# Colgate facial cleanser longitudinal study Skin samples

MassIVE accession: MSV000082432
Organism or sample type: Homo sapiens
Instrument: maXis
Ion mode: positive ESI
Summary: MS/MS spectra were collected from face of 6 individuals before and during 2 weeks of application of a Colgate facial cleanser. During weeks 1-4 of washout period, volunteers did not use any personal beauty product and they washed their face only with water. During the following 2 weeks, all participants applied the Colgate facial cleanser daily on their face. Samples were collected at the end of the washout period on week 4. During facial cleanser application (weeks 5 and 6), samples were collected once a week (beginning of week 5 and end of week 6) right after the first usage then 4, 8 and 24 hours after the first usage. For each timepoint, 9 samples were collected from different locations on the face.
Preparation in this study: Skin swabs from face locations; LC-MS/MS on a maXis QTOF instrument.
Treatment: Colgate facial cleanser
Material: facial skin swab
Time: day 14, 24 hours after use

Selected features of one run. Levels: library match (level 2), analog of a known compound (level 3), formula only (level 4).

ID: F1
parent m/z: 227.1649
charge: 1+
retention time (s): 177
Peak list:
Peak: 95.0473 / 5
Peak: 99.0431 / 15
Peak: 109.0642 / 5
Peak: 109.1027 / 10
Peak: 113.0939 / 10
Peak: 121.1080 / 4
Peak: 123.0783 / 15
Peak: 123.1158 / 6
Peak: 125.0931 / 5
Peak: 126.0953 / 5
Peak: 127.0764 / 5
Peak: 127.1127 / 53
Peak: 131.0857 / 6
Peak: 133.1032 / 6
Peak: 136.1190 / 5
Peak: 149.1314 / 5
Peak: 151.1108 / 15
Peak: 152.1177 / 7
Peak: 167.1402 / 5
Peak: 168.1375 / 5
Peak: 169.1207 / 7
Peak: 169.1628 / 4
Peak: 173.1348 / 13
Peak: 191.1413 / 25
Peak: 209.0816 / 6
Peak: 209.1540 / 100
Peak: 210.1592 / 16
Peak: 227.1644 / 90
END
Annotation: Main product ions: 209.1540 C13H21O2+, 127.1127 C8H15O+. Likely formula C13H22O3 ([M+H]+, ion C13H23O3+).
Candidates for C13H22O3 [M+H]+, with the chance of each: 6,6-dimethyl-2,5,10-undecanetrione, CC(=O)CCCC(C)(C)C(=O)CCC(C)=O, p=12%; none of these, p=88%

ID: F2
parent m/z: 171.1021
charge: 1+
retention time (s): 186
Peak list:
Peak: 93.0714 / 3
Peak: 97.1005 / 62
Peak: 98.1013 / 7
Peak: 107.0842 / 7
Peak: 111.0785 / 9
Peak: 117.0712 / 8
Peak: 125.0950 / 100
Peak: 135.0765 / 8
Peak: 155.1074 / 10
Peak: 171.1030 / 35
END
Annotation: Fragments: 125.0950 C8H13O+, 107.0842 C8H11+, 97.1005 C7H13+. Composition C9H15O3+; not identified further.

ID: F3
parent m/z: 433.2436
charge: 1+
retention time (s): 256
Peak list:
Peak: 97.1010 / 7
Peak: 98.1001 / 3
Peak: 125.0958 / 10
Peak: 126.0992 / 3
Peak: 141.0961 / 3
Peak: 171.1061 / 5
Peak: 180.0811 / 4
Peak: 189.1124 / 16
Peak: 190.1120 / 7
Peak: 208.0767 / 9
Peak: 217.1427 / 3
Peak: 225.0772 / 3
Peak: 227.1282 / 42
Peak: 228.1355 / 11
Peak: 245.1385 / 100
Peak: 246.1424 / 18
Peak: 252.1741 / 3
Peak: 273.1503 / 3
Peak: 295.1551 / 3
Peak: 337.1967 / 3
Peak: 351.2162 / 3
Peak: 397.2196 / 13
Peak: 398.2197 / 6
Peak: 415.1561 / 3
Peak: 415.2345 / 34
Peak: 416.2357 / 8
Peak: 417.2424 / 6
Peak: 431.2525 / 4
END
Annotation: Assigned ions: 245.1385 C12H21O5+, 227.1282 C12H19O4+. Tentative composition C21H37O9+.

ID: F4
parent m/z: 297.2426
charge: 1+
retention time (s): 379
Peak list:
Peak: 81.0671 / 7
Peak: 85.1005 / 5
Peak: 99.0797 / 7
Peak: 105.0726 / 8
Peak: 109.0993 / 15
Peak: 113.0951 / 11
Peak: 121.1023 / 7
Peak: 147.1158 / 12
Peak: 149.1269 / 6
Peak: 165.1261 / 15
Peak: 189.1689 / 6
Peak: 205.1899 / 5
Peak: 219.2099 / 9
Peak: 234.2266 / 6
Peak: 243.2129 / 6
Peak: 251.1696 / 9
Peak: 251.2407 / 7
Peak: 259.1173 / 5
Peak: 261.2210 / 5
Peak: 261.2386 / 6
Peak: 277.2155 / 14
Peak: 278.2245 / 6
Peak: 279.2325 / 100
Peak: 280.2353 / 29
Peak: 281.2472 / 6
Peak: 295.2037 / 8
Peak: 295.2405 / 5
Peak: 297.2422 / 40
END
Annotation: Main product ions: 279.2325 C18H31O2+, 165.1261 C11H17O+, 147.1158 C11H15+. Composition C18H33O3+; not identified further.

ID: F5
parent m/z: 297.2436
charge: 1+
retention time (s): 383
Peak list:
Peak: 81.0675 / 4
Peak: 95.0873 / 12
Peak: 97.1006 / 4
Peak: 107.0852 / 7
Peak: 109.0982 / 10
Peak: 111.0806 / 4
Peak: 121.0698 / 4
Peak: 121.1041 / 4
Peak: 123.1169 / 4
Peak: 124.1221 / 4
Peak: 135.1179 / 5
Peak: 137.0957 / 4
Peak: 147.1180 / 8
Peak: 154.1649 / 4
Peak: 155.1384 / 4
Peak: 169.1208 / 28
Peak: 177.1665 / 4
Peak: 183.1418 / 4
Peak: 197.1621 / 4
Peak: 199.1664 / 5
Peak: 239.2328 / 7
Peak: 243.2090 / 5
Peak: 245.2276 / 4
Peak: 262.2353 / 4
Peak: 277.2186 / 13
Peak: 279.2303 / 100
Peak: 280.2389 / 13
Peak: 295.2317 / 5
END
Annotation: Main product ions: 279.2303 C18H31O2+, 169.1208 C10H17O2+. Composition C18H33O3+; not identified further.

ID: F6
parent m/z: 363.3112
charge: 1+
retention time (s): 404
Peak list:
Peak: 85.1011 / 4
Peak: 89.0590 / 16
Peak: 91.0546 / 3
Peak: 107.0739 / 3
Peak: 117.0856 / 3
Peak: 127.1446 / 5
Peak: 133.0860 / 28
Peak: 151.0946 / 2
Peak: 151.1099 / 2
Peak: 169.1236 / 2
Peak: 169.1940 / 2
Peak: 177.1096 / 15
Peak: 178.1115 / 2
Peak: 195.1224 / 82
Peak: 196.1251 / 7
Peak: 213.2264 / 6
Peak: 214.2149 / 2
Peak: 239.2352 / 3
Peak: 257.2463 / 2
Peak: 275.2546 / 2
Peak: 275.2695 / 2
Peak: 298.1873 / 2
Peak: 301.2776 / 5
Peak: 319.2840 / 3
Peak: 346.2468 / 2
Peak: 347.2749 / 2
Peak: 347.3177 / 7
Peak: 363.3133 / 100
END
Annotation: Main product ions: 257.2463 C16H33O2+, 195.1224 C8H19O5+, 169.1940 C12H25+. Formula C20H42O5, ion [M+H]+. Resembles 3,6,9,12-Tetraoxatetracosan-1-ol (CCCCCCCCCCCCOCCOCCOCCOCCO) but not peak for peak; possibly an isomer. The spectrum does not place double bonds or branches.

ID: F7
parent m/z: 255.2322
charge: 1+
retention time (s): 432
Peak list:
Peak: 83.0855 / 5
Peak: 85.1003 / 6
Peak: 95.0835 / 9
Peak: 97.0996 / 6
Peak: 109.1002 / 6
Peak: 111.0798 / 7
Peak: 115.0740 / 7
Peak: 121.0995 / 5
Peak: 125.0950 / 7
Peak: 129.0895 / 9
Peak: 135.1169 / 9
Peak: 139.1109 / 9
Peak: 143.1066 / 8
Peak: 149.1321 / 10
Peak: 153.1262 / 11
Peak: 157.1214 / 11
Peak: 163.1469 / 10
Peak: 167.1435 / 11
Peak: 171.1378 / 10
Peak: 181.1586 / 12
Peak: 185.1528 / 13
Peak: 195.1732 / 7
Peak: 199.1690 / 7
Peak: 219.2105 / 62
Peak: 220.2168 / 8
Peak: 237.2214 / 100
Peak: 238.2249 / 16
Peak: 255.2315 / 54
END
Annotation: Tentative: FA 16:1 (C16H30O2, [M+H]+).

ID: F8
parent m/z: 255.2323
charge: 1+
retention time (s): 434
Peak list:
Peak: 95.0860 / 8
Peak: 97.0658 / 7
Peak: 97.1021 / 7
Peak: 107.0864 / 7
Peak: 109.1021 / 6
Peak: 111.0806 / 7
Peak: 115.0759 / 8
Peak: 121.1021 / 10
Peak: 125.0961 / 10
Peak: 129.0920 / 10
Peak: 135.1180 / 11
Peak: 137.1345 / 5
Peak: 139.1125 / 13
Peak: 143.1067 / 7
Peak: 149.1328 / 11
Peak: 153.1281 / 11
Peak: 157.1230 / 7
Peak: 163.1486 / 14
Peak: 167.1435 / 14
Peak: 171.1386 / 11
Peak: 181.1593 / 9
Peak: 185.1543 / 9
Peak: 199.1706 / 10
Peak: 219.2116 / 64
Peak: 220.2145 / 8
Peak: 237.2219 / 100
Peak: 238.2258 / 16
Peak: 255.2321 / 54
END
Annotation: Main product ions: 237.2219 C16H29O+, 219.2116 C16H27+, 167.1435 C11H19O+. Composition C16H31O2+; not identified further.

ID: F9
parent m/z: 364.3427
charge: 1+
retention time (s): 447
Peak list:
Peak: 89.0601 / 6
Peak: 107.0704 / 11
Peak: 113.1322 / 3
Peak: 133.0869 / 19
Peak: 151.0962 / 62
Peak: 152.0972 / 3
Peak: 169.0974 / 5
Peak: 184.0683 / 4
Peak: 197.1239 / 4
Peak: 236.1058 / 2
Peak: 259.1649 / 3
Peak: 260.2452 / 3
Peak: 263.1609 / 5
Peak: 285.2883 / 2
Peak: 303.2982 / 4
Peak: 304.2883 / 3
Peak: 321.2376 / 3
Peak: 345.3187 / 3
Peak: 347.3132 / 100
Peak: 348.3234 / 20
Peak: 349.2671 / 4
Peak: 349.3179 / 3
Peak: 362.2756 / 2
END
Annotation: Assigned ions: 347.3132 C20H43O4+, 151.0962 C6H15O4+. Likely formula C20H42O4 ([M+NH4]+, ion C20H46NO4+).
Candidates for C20H42O4 [M+NH4]+, with the chance of each: 2-[2-(2-tetradecoxyethoxy)ethoxy]ethanol, CCCCCCCCCCCCCCOCCOCCOCCO, p=47%; none of these, p=53%

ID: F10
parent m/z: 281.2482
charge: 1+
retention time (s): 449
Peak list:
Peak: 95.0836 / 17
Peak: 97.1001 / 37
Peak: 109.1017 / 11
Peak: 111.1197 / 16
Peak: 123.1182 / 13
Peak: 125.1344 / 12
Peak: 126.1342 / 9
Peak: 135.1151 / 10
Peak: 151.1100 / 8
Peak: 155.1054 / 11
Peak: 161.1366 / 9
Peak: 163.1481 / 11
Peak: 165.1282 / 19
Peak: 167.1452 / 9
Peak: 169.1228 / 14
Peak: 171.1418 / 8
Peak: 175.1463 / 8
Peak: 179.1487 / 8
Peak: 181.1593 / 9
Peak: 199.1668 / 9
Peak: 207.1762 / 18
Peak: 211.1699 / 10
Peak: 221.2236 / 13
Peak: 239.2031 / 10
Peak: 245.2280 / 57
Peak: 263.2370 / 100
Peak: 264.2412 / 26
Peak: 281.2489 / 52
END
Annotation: Fragment formulas: 263.2370 C18H31O+, 245.2280 C18H29+, 169.1228 C10H17O2+, 165.1282 C11H17O+, 163.1481 C12H19+, 97.1001 C7H13+. Composition C18H33O2+; not identified further.

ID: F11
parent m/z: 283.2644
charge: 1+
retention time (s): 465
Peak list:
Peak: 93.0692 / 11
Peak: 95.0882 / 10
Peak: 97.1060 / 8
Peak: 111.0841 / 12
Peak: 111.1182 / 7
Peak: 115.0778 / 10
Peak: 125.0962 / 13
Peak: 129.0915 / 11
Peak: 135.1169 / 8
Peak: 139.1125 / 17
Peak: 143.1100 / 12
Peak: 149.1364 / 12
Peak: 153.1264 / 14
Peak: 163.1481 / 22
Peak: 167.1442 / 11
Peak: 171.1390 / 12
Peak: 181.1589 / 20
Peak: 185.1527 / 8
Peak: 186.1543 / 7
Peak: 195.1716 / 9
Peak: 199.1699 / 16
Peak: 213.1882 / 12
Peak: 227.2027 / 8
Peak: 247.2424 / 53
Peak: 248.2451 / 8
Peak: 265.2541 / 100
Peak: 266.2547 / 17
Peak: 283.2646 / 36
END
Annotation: Main product ions: 265.2541 C18H33O+, 247.2424 C18H31+, 199.1699 C12H23O2+, 181.1589 C12H21O+, 153.1264 C10H17O+, 139.1125 C9H15O+. Composition C18H35O2+; not identified further.

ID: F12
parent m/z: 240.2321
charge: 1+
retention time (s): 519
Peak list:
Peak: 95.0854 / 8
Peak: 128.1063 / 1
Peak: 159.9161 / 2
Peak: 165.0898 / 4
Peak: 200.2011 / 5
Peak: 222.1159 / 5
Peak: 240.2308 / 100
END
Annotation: Fragments: 200.2011 C12H26NO+, 128.1063 C7H14NO+, 95.0854 C7H11+. Composition C15H30NO+; not identified further.
